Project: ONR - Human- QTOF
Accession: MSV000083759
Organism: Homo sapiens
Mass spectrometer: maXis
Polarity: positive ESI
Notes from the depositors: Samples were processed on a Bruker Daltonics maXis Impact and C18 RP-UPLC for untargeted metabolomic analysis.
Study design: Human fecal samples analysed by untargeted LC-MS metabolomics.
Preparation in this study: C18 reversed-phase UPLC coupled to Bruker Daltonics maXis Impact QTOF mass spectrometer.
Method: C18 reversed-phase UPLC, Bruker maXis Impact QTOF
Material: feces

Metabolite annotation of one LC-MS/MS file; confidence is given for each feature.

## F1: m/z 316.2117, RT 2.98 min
[81.0700]=121 "C6H9+"
[84.0806]=74 "C5H10N+"
[87.0437]=51 "C4H7O2+"
[102.0911]=1000 "C5H12NO+"
[103.0934]=50
[115.0355]=78
[123.1164]=487 "C9H15+"
[128.1083]=110 "C7H14NO+"
[316.2155]=131 "precursor"
Result: C16H30NO5+; most likely C16H29NO5 as [M+H]+. No structure assigned.
Ranked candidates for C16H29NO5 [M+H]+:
COC(=O)CCC(=O)OCCN1C(C)(C)CC(O)CC1(C)C, p=0.11
CC1(C)CC(OC(=O)CCCC(=O)O)CC(C)(C)N1CCO (in silico), p=0.03
COC(=O)CCC(=O)OC1CC(C)(C)N(CCO)C(C)(C)C1 (in silico), p=0.03
none of these, p=0.83

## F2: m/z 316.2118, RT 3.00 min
[81.0698]=63 "C6H9+"
[84.0804]=89 "C5H10N+"
[102.0916]=1000 "C5H12NO+"
[103.0957]=74
[115.0401]=102 "C5H7O3+"
[123.1177]=352 "C9H15+"
[128.1071]=81 "C7H14NO+"
[316.2108]=135 "precursor"
Result: C16H30NO5+; most likely C16H29NO5 as [M+H]+. No structure assigned. Class: Fatty Acyls.
Ranked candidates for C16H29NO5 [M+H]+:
COC(=O)CCC(=O)OCCN1C(C)(C)CC(O)CC1(C)C, p=0.11
CC1(C)CC(OC(=O)CCCC(=O)O)CC(C)(C)N1CCO (in silico), p=0.03
COC(=O)CCC(=O)OC1CC(C)(C)N(CCO)C(C)(C)C1 (in silico), p=0.03
none of these, p=0.83

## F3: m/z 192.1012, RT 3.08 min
[84.9605]=110
[105.0699]=111 "C8H9+ (loss of C3H5NO2)"
[106.0656]=106 "C7H8N+ (loss of C4H6O2)"
[107.0492]=264 "C7H7O+ (loss of C4H7NO)"
[108.0814]=291 "C7H10N+ (loss of C4H4O2)"
[122.0618]=135
[132.0786]=55
[134.0590]=169 "C8H8NO+ (loss of C3H6O)"
[135.0474]=117
[149.0837]=152 "C9H11NO+•"
[150.0909]=617 "C9H12NO+ (loss of C2H2O)"
[181.0731]=72
[192.1017]=1000 "precursor"
Result: Ion formula C11H14NO2+; adduct and structure open.

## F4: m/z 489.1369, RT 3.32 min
[155.0312]=38 "C5H8NaO4+"
[173.0195]=308
[174.0253]=50
[205.0465]=331 "C9H10NaO4+"
[206.0505]=24
[293.0494]=28
[303.0848]=45
[305.0606]=81
[307.0636]=28 "C9H16NaO10+"
[325.0681]=384 "C16H14NaO6+"
[326.0706]=105
[337.0834]=35
[343.0766]=99 "C16H16NaO7+"
[357.0952]=419 "C17H18NaO7+"
[358.1016]=100 "C17H19NaO7+•"
[457.1092]=121 "C21H22NaO10+ (loss of CH4O)"
[489.1362]=1000 "precursor"
Result: C22H26NaO11+; most likely C22H26O11 as [M+Na]+. No structure assigned.

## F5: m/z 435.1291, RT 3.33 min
[123.0432]=160 "C7H7O2+"
[139.0386]=128 "C7H7O3+"
[147.0437]=147 "C9H7O2+"
[151.0386]=1000 "C8H7O3+"
[152.0423]=98
[163.0404]=41
[165.0547]=117 "C9H9O3+"
[181.0480]=108
[193.0485]=86 "C10H9O4+"
[207.0662]=64 "C11H11O4+"
[285.0764]=56 "C16H13O5+"
[303.0862]=955 "C16H15O6+"
[304.0887]=157
Result: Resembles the [M+H]+ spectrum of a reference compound (OCC1OC(Oc2cc(O)c3c(c2)OC(c2ccc(O)c(O)c2)C(O)C3)C(O)C1O, m/z 423.1286); the precursor differs by +C. 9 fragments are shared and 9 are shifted. That gives C21H22O10 ([M+H]+). The link is tentative.

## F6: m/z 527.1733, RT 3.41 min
[220.0683]=62
[221.0776]=85 "C10H14NaO4+"
[267.0831]=42 "C11H16NaO6+"
[329.0900]=68
[330.0853]=41
[383.1283]=61
[465.1754]=188 "C21H30NaO10+ (loss of CH2O3)"
[466.1780]=83
[467.1535]=55 "C20H28NaO11+ (loss of C2H4O2)"
[527.1734]=1000 "precursor"
Result: C22H32NaO13+; most likely C22H32O13 as [M+Na]+. No structure assigned. Class: Saccharolipids.
Ranked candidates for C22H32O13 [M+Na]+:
COc1cc(CCO)cc(OC)c1OC1OC(COC(=O)CC(C)(O)CC(=O)O)C(O)C(O)C1O (in silico), p=0.10
COc1cc(CC(O)CO)ccc1OC1OC(COC(=O)CC(C)(O)CC(=O)O)C(O)C(O)C1O (in silico), p=0.04
none of these, p=0.86

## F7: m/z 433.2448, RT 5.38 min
[81.0691]=45 "C6H9+"
[83.0850]=49 "C6H11+"
[93.0695]=41 "C7H9+"
[97.1012]=428 "C7H13+"
[107.0871]=100
[109.1008]=41 "C8H13+"
[123.0804]=43 "C8H11O+"
[125.0956]=735 "C8H13O+"
[126.0991]=109
[135.0785]=86
[153.0890]=109
[171.1008]=762 "C9H15O3+"
[189.1124]=305 "C9H17O4+"
[227.1269]=854 "C12H19O4+"
[228.1307]=97
[245.1382]=1000 "C12H21O5+"
[246.1432]=139
[293.1326]=48
[397.2206]=151 "C21H33O7+ (loss of 2 H2O)"
[415.2300]=173 "C21H35O8+ (loss of H2O)"
[431.2003]=58
[431.2456]=49
Result: Ion formula probably C21H37O9+.

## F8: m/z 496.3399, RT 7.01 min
[86.0940]=45
[104.1067]=275 "C5H14NO+"
[124.9992]=52 "C2H6O4P+"
[184.0725]=1000 "C5H15NO4P+"
[185.0760]=88
[313.2798]=48
[493.3062]=47
[496.3378]=123 "precursor"
Result: Lipid: LPC 16:0 (C24H50NO7P, [M+H]+).

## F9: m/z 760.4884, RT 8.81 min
[177.1108]=30
[184.0734]=128 "C5H15NO4P+"
[226.9478]=30
[465.2599]=18 "C22H42O8P+"
[677.4229]=19 "C38H62O8P+ (loss of C5H9N)"
[760.4855]=1000 "precursor"
Result: The ion is best explained as C43H71NO8P+.

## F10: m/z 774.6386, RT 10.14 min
[148.0037]=192
[184.0732]=1000 "C5H15NO4P+"
[185.0735]=46
[488.2801]=353
[489.2850]=108
Result: [M+H]+ of PC O-36:1, C44H88NO7P (rule-based lipid annotation). Only the total of carbons and double bonds is known.

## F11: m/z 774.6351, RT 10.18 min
[148.0030]=151
[184.0733]=1000 "C5H15NO4P+"
[185.0770]=71
[488.2784]=252
[489.2821]=49
[771.5081]=49
[774.6463]=53 "precursor"
Result: [M+H]+ of PC O-36:1, C44H88NO7P (rule-based lipid annotation).

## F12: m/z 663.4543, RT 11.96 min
[209.0780]=51
[217.1058]=41
[257.9322]=45
[267.1196]=44
[311.2965]=88
[341.1539]=65
[383.1435]=51 "C22H24O4P+"
[439.2013]=299 "C26H32O4P+"
[440.2102]=120 "C26H33O4P+•"
[495.2659]=1000 "C30H40O4P+"
[496.2693]=298
[497.2831]=45
[551.3263]=536 "C34H48O4P+"
[552.3268]=194
[553.3387]=72
[607.3911]=222 "C38H56O4P+ (loss of C4H8)"
[608.3947]=84
[660.5854]=41
[661.3400]=45
[661.4693]=90
[661.6970]=130
[663.4583]=231 "precursor"
Result: [M+H]+ of C42H63O4P. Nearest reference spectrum Tris(2,4-di-tert-butylphenyl)phosphate, CC(C)(C)c1ccc(OP(=O)(Oc2ccc(C(C)(C)C)cc2C(C)(C)C)Oc2ccc(C(C)(C)C)cc2C(C)(C)C)c(C(C)(C)C)c1; the fit is partial, so an isomer is as likely.
